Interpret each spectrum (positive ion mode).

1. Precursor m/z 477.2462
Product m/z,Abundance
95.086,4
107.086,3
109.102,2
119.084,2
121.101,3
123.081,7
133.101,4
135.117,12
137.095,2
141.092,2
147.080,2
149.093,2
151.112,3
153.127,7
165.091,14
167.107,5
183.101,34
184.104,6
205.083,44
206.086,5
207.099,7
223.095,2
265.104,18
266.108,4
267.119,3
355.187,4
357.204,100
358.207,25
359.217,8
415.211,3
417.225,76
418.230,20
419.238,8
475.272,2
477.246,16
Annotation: C24H38NaO8+; most likely C24H38O8 as [M+Na]+. No structure assigned. Confidence 0.99. Elutes at 5.8 min.
Annotated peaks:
  m/z 477.246 C24H38NaO8+ precursor
  m/z 419.238 C22H36NaO6+
  m/z 417.225 C22H34NaO6+
  m/z 359.217 C20H32NaO4+
  m/z 265.104 C12H18NaO5+
  m/z 207.099 C10H16NaO3+
  m/z 205.083 C10H14NaO3+
  m/z 183.101 C10H15O3+
  m/z 167.107 C10H15O2+
  m/z 165.091 C10H13O2+

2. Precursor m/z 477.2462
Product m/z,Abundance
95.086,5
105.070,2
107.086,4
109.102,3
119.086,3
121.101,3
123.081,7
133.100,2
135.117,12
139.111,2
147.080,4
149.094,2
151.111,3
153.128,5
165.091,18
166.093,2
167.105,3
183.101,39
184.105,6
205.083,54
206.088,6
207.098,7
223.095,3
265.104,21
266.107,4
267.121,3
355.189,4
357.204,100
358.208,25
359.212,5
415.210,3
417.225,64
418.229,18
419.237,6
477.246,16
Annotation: C24H38NaO8+; most likely C24H38O8 as [M+Na]+. No structure assigned. Confidence 0.99. Elutes at 5.8 min.
Annotated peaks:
  m/z 477.246 C24H38NaO8+ precursor
  m/z 419.237 C22H36NaO6+
  m/z 417.225 C22H34NaO6+
  m/z 265.104 C12H18NaO5+
  m/z 207.098 C10H16NaO3+
  m/z 205.083 C10H14NaO3+
  m/z 183.101 C10H15O3+
  m/z 165.091 C10H13O2+
  m/z 107.086 C8H11+
  m/z 95.086 C7H11+

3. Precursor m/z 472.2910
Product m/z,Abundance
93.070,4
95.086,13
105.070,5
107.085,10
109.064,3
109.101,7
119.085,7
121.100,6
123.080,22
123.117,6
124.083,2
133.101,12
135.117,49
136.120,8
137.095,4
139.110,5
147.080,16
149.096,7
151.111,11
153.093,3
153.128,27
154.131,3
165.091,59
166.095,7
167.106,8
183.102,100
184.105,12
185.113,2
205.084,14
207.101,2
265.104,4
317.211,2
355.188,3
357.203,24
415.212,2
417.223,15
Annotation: C24H42NO8+; most likely C24H38O8 as [M+NH4]+. No structure assigned. Likely class: Prenol lipids. Confidence 0.97. Elutes at 5.8 min.
Annotated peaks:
  m/z 183.102 C10H15O3+
  m/z 167.106 C10H15O2+
  m/z 165.091 C10H13O2+
  m/z 147.080 C10H11O+
  m/z 137.095 C9H13O+
  m/z 119.085 C9H11+
  m/z 109.101 C8H13+
  m/z 107.085 C8H11+
  m/z 105.070 C8H9+
  m/z 95.086 C7H11+
  m/z 93.070 C7H9+

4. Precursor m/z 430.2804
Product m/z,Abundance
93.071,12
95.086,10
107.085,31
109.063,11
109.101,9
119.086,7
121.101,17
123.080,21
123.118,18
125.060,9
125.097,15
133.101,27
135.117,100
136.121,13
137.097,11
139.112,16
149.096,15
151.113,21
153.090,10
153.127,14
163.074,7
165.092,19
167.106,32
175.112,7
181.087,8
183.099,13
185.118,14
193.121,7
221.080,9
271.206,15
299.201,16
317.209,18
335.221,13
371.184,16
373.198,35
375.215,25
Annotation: C22H40NO7+; most likely C22H36O7 as [M+NH4]+. No structure assigned. Confidence 0.98. Elutes at 5.8 min.
Annotated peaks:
  m/z 335.221 C20H31O4+
  m/z 299.201 C20H27O2+
  m/z 271.206 C19H27O+
  m/z 221.080 C12H13O4+
  m/z 193.121 C12H17O2+
  m/z 185.118 C10H17O3+
  m/z 175.112 C12H15O+
  m/z 167.106 C10H15O2+
  m/z 165.092 C10H13O2+
  m/z 163.074 C10H11O2+
  m/z 153.090 C9H13O2+
  m/z 139.112 C9H15O+
  m/z 125.060 C7H9O2+
  m/z 119.086 C9H11+
  m/z 109.101 C8H13+
  m/z 107.085 C8H11+
  m/z 95.086 C7H11+

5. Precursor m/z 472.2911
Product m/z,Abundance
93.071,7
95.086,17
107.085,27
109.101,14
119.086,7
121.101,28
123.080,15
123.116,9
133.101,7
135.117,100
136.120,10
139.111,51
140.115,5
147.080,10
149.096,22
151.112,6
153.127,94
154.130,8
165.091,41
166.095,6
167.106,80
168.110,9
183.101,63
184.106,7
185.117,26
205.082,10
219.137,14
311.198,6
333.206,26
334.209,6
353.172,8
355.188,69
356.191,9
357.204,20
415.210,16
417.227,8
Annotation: C24H42NO8+; most likely C24H38O8 as [M+NH4]+. No structure assigned. Confidence 0.96. Elutes at 6.0 min.
Annotated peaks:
  m/z 357.204 C22H29O4+
  m/z 355.188 C22H27O4+
  m/z 311.198 C21H27O2+
  m/z 219.137 C14H19O2+
  m/z 185.117 C10H17O3+
  m/z 183.101 C10H15O3+
  m/z 167.106 C10H15O2+
  m/z 165.091 C10H13O2+
  m/z 147.080 C10H11O+
  m/z 139.111 C9H15O+
  m/z 119.086 C9H11+
  m/z 109.101 C8H13+
  m/z 107.085 C8H11+
  m/z 95.086 C7H11+
  m/z 93.071 C7H9+

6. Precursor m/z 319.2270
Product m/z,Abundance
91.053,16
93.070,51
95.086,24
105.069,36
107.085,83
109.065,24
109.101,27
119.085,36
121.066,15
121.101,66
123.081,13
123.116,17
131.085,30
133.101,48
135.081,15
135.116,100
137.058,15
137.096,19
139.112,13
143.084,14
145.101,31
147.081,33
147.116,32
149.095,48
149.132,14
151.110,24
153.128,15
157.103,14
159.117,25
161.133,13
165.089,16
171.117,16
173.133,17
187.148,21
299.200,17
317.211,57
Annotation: Composition C20H31O3+; not identified further. Confidence 1.00. Elutes at 5.9 min.
Annotated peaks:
  m/z 187.148 C14H19+
  m/z 173.133 C13H17+
  m/z 171.117 C13H15+
  m/z 161.133 C12H17+
  m/z 159.117 C12H15+
  m/z 149.132 C11H17+
  m/z 147.116 C11H15+
  m/z 145.101 C11H13+
  m/z 143.084 C11H11+
  m/z 139.112 C9H15O+
  m/z 137.096 C9H13O+
  m/z 135.081 C9H11O+
  m/z 131.085 C10H11+
  m/z 119.085 C9H11+
  m/z 109.101 C8H13+
  m/z 109.065 C7H9O+
  m/z 107.085 C8H11+
  m/z 105.069 C8H9+
  m/z 95.086 C7H11+
  m/z 93.070 C7H9+
  m/z 91.053 C7H7+

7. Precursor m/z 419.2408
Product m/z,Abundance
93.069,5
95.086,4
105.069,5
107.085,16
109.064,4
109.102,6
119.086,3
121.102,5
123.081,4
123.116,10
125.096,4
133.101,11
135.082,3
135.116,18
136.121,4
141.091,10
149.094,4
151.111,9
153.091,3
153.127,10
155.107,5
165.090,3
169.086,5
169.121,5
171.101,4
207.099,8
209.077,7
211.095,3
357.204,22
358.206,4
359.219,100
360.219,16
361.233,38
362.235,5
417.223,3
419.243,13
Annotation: C22H36NaO6+; most likely C22H36O6 as [M+Na]+. No structure assigned. Likely class: Prenol lipids. Confidence 0.95. Elutes at 5.9 min.
Annotated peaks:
  m/z 419.243 C22H36NaO6+ precursor
  m/z 361.233 C20H34NaO4+
  m/z 359.219 C20H32NaO4+
  m/z 209.077 C9H14NaO4+
  m/z 207.099 C10H16NaO3+
  m/z 171.101 C9H15O3+
  m/z 169.121 C10H17O2+
  m/z 169.086 C9H13O3+
  m/z 155.107 C9H15O2+
  m/z 141.091 C8H13O2+
  m/z 109.102 C8H13+
  m/z 107.085 C8H11+
  m/z 105.069 C8H9+
  m/z 93.069 C7H9+

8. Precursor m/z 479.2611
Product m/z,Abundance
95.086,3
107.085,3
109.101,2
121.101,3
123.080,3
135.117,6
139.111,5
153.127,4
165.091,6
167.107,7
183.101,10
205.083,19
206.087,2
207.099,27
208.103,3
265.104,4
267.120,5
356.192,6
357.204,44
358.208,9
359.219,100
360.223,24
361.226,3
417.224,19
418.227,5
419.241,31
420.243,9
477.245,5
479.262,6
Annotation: C24H40NaO8+; most likely C24H40O8 as [M+Na]+. No structure assigned. Confidence 0.97. Elutes at 6.0 min.
Annotated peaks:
  m/z 479.262 C24H40NaO8+ precursor
  m/z 267.120 C12H20NaO5+
  m/z 265.104 C12H18NaO5+
  m/z 207.099 C10H16NaO3+
  m/z 205.083 C10H14NaO3+
  m/z 183.101 C10H15O3+
  m/z 167.107 C10H15O2+
  m/z 165.091 C10H13O2+
  m/z 139.111 C9H15O+

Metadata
Source given for the study: food metagenome
MS platform: maXis
Study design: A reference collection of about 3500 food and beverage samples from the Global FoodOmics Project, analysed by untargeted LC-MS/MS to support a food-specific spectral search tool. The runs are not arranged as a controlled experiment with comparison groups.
Material: food and beverage
Extract: ethanol
Method: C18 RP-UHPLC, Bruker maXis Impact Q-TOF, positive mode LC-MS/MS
Dataset: Global Foodomics dataset 3500
